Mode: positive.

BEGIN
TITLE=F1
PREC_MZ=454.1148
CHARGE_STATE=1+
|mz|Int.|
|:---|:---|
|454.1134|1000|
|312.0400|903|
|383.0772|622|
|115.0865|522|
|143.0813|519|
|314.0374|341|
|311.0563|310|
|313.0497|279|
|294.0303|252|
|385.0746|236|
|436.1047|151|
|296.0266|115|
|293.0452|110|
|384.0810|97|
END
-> Likely formula C17H25Cl2N3O7 ([M+H]+, ion C17H26Cl2N3O7+). Retention 1.4 min.
Possible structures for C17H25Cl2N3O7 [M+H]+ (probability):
- CC(N)C(=O)CC(NC1C2C(C(=O)CC(O)C2O)C(=O)OC1(C)C(Cl)Cl)C(N)=O: 0.11
- CC(N)C(=O)NC(C)C(=O)NC1C2C(=C(O)OC1(C)C(Cl)Cl)C(=O)CC(O)C2O (in silico): 0.10
- other: 0.79
Annotated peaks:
- 115.0865 C5H11N2O+
- 143.0813 C6H11N2O2+
- 293.0452 C11H15Cl2N2O3+ (loss of C6H11NO4)
- 296.0266 C8H11ClN3O7+ (loss of C9H15Cl)
- 311.0563 C11H17Cl2N2O4+ (loss of C6H9NO3)
- 312.0400 C11H16Cl2NO5+ (loss of C6H10N2O2)
- 313.0497 C14H15Cl2N2O2+ (loss of C3H11NO5)
- 383.0772 C14H21Cl2N2O6+ (loss of C3H5NO)
- 454.1134 C17H26Cl2N3O7+ (precursor)

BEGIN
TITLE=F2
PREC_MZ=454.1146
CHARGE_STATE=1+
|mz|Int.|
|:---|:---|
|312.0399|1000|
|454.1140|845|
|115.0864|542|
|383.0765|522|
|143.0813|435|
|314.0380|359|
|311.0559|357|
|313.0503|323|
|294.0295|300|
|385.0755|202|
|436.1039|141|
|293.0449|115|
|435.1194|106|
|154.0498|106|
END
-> Likely formula C17H25Cl2N3O7 ([M+H]+, ion C17H26Cl2N3O7+). Retention 1.4 min.
Possible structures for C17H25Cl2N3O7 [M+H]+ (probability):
- CC(N)C(=O)CC(NC1C2C(C(=O)CC(O)C2O)C(=O)OC1(C)C(Cl)Cl)C(N)=O: 0.11
- CC(N)C(=O)NC(C)C(=O)NC1C2C(=C(O)OC1(C)C(Cl)Cl)C(=O)CC(O)C2O (in silico): 0.10
- other: 0.79
Annotated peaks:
- 115.0864 C5H11N2O+
- 143.0813 C6H11N2O2+
- 154.0498 C7H8NO3+
- 293.0449 C11H15Cl2N2O3+ (loss of C6H11NO4)
- 294.0295 C11H14Cl2NO4+ (loss of C6H12N2O3)
- 311.0559 C11H17Cl2N2O4+ (loss of C6H9NO3)
- 312.0399 C11H16Cl2NO5+ (loss of C6H10N2O2)
- 313.0503 C14H15Cl2N2O2+ (loss of C3H11NO5)
- 383.0765 C14H21Cl2N2O6+ (loss of C3H5NO)
- 436.1039 C17H24Cl2N3O6+ (loss of H2O)
- 454.1140 C17H26Cl2N3O7+ (precursor)

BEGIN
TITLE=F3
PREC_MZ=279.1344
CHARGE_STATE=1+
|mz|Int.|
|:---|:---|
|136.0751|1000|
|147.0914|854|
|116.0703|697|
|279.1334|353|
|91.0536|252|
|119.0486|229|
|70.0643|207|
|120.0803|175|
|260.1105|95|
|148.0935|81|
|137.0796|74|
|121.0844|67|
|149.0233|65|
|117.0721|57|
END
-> C14H18N2O4, [M+H]+: tyrosyl-proline or an isomer (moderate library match). c1(CC(N)C(=O)N2CCCC2C(=O)O)ccc(O)cc1. Retention 1.5 min.
Annotated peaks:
- 70.0643 C4H8N+
- 91.0536 C7H7+ (loss of C7H12N2O4)
- 116.0703 C5H10NO2+ (loss of C9H9NO2)
- 119.0486 C8H7O+ (loss of C6H12N2O3)
- 136.0751 C8H10NO+ (loss of C6H9NO3)
- 147.0914 C9H11N2+ (loss of C5H8O4)
- 279.1334 C14H19N2O4+ (precursor)

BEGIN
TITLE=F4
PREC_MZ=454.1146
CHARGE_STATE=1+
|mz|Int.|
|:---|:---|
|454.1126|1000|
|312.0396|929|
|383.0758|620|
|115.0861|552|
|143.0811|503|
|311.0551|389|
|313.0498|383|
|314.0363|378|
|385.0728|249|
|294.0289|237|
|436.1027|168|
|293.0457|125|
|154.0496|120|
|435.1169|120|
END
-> Likely formula C17H25Cl2N3O7 ([M+H]+, ion C17H26Cl2N3O7+). Retention 1.5 min.
Possible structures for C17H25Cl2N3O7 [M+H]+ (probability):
- CC(N)C(=O)CC(NC1C2C(C(=O)CC(O)C2O)C(=O)OC1(C)C(Cl)Cl)C(N)=O: 0.11
- CC(N)C(=O)NC(C)C(=O)NC1C2C(=C(O)OC1(C)C(Cl)Cl)C(=O)CC(O)C2O (in silico): 0.10
- other: 0.79
Annotated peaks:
- 115.0861 C5H11N2O+
- 143.0811 C6H11N2O2+
- 154.0496 C7H8NO3+
- 293.0457 C11H15Cl2N2O3+ (loss of C6H11NO4)
- 294.0289 C11H14Cl2NO4+ (loss of C6H12N2O3)
- 311.0551 C11H17Cl2N2O4+ (loss of C6H9NO3)
- 312.0396 C11H16Cl2NO5+ (loss of C6H10N2O2)
- 313.0498 C14H15Cl2N2O2+ (loss of C3H11NO5)
- 383.0758 C14H21Cl2N2O6+ (loss of C3H5NO)
- 436.1027 C17H24Cl2N3O6+ (loss of H2O)
- 454.1126 C17H26Cl2N3O7+ (precursor)

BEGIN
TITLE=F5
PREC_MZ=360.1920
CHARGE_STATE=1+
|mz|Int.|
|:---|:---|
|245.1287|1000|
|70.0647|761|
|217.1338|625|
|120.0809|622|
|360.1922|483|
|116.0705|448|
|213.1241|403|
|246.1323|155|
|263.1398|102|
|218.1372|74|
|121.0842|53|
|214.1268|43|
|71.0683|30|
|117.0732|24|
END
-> The ion is C19H26N3O4+. Likely class: Polypeptides. May be an in-source fragment. Retention 1.5 min.
Annotated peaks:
- 70.0647 C4H8N+
- 116.0705 C5H10NO2+
- 120.0809 C8H10N+
- 213.1241 C10H17N2O3+ (loss of C9H9NO)
- 217.1338 C13H17N2O+ (loss of C6H9NO3)
- 245.1287 C14H17N2O2+ (loss of C5H9NO2)
- 360.1922 C19H26N3O4+ (precursor)

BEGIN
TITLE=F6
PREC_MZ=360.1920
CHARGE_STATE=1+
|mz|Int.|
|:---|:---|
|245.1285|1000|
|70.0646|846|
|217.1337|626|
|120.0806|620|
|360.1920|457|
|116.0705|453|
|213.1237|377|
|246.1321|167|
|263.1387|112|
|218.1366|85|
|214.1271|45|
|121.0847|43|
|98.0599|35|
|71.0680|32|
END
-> The ion is C19H26N3O4+. Likely class: Polypeptides. May be an in-source fragment. Retention 1.6 min.
Annotated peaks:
- 70.0646 C4H8N+
- 116.0705 C5H10NO2+
- 120.0806 C8H10N+
- 213.1237 C10H17N2O3+ (loss of C9H9NO)
- 217.1337 C13H17N2O+ (loss of C6H9NO3)
- 245.1285 C14H17N2O2+ (loss of C5H9NO2)
- 263.1387 C14H19N2O3+ (loss of C5H7NO)
- 360.1920 C19H26N3O4+ (precursor)

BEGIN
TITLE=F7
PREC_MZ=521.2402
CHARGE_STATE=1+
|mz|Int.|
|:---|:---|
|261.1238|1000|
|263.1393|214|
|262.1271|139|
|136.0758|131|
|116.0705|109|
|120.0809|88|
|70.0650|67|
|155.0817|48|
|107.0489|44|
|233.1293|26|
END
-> The ion is C28H33N4O6+. Likely class: Carboxylic acids and derivatives. Retention 1.6 min.
Annotated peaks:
- 70.0650 C4H8N+
- 107.0489 C7H7O+
- 116.0705 C5H10NO2+
- 120.0809 C8H10N+
- 136.0758 C8H10NO+
- 155.0817 C7H11N2O2+
- 261.1238 C14H17N2O3+
- 263.1393 C14H19N2O3+

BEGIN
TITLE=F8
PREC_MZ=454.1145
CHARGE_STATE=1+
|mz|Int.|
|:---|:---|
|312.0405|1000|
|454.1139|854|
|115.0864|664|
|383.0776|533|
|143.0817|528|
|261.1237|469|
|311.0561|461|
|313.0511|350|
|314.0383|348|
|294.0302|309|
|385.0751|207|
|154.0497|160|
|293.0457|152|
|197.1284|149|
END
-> Likely formula C17H25Cl2N3O7 ([M+H]+, ion C17H26Cl2N3O7+). Retention 1.7 min.
Possible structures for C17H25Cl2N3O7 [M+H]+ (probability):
- CC(N)C(=O)CC(NC1C2C(C(=O)CC(O)C2O)C(=O)OC1(C)C(Cl)Cl)C(N)=O: 0.11
- CC(N)C(=O)NC(C)C(=O)NC1C2C(=C(O)OC1(C)C(Cl)Cl)C(=O)CC(O)C2O (in silico): 0.10
- other: 0.79
Annotated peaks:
- 115.0864 C5H11N2O+
- 143.0817 C6H11N2O2+
- 154.0497 C7H8NO3+
- 197.1284 C10H17N2O2+
- 261.1237 C14H17N2O3+ (loss of C3H9Cl2NO4)
- 293.0457 C11H15Cl2N2O3+ (loss of C6H11NO4)
- 311.0561 C11H17Cl2N2O4+ (loss of C6H9NO3)
- 312.0405 C11H16Cl2NO5+ (loss of C6H10N2O2)
- 313.0511 C14H15Cl2N2O2+ (loss of C3H11NO5)
- 383.0776 C14H21Cl2N2O6+ (loss of C3H5NO)
- 454.1139 C17H26Cl2N3O7+ (precursor)

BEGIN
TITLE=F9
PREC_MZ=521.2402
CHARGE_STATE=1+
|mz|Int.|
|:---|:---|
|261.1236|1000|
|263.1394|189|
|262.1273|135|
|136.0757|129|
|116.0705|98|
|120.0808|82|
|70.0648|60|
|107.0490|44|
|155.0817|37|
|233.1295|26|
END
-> The ion is C28H33N4O6+. Likely class: Carboxylic acids and derivatives. Retention 1.7 min.
Annotated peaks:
- 70.0648 C4H8N+
- 107.0490 C7H7O+
- 116.0705 C5H10NO2+
- 120.0808 C8H10N+
- 136.0757 C8H10NO+
- 261.1236 C14H17N2O3+
- 263.1394 C14H19N2O3+

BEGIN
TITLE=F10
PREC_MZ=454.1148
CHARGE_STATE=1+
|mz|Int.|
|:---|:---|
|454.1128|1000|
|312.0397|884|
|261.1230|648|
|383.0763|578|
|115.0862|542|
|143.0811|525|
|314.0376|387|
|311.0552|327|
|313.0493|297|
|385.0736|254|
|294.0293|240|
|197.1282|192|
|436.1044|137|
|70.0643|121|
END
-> Likely formula C17H25Cl2N3O7 ([M+H]+, ion C17H26Cl2N3O7+). Retention 1.7 min.
Possible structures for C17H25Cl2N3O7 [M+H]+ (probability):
- CC(N)C(=O)CC(NC1C2C(C(=O)CC(O)C2O)C(=O)OC1(C)C(Cl)Cl)C(N)=O: 0.11
- CC(N)C(=O)NC(C)C(=O)NC1C2C(=C(O)OC1(C)C(Cl)Cl)C(=O)CC(O)C2O (in silico): 0.10
- other: 0.79
Annotated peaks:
- 70.0643 C4H8N+
- 115.0862 C5H11N2O+
- 143.0811 C6H11N2O2+
- 197.1282 C10H17N2O2+
- 261.1230 C14H17N2O3+ (loss of C3H9Cl2NO4)
- 294.0293 C11H14Cl2NO4+ (loss of C6H12N2O3)
- 311.0552 C11H17Cl2N2O4+ (loss of C6H9NO3)
- 312.0397 C11H16Cl2NO5+ (loss of C6H10N2O2)
- 313.0493 C14H15Cl2N2O2+ (loss of C3H11NO5)
- 383.0763 C14H21Cl2N2O6+ (loss of C3H5NO)
- 436.1044 C17H24Cl2N3O6+ (loss of H2O)
- 454.1128 C17H26Cl2N3O7+ (precursor)

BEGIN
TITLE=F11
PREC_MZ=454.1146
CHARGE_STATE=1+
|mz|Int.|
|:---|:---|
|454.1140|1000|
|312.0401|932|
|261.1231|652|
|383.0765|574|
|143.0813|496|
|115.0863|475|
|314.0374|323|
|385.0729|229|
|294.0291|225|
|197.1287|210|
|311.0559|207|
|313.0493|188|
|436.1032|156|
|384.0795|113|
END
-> Likely formula C17H25Cl2N3O7 ([M+H]+, ion C17H26Cl2N3O7+). Retention 1.7 min.
Possible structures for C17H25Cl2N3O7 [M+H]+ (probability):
- CC(N)C(=O)CC(NC1C2C(C(=O)CC(O)C2O)C(=O)OC1(C)C(Cl)Cl)C(N)=O: 0.30
- CC(N)C(=O)NC(C)C(=O)NC1C2C(=C(O)OC1(C)C(Cl)Cl)C(=O)CC(O)C2O (in silico): 0.05
- other: 0.65
Annotated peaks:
- 115.0863 C5H11N2O+
- 143.0813 C6H11N2O2+
- 197.1287 C10H17N2O2+
- 261.1231 C14H17N2O3+ (loss of C3H9Cl2NO4)
- 294.0291 C11H14Cl2NO4+ (loss of C6H12N2O3)
- 311.0559 C11H17Cl2N2O4+ (loss of C6H9NO3)
- 312.0401 C11H16Cl2NO5+ (loss of C6H10N2O2)
- 313.0493 C14H15Cl2N2O2+ (loss of C3H11NO5)
- 383.0765 C14H21Cl2N2O6+ (loss of C3H5NO)
- 436.1032 C17H24Cl2N3O6+ (loss of H2O)
- 454.1140 C17H26Cl2N3O7+ (precursor)

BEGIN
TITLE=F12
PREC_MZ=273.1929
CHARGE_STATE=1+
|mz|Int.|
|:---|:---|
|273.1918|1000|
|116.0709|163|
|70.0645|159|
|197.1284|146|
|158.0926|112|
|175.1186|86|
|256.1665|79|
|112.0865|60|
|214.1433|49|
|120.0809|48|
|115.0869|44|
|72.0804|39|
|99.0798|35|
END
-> Likely formula C12H24N4O3 ([M+H]+, ion C12H25N4O3+). Likely class: Carboxylic acids and derivatives. Retention 1.7 min.
Annotated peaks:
- 70.0645 C4H8N+
- 72.0804 C4H10N+
- 99.0798 C6H11O+ (loss of C6H14N4O2)
- 112.0865 C5H10N3+ (loss of C7H15NO3)
- 115.0869 C5H11N2O+ (loss of C7H14N2O2)
- 116.0709 C5H10NO2+ (loss of C7H15N3O)
- 120.0809 C8H10N+ (loss of C4H15N3O3)
- 158.0926 C6H12N3O2+ (loss of C6H13NO)
- 175.1186 C6H15N4O2+ (loss of C6H10O)
- 197.1284 C10H17N2O2+ (loss of C2H8N2O)
- 214.1433 C11H20NO3+ (loss of CH5N3)
- 273.1918 C12H25N4O3+ (precursor)

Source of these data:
Organism: Burkholderia thailandensis
Acquired on: impact II
Material: bacterial culture extract
MassIVE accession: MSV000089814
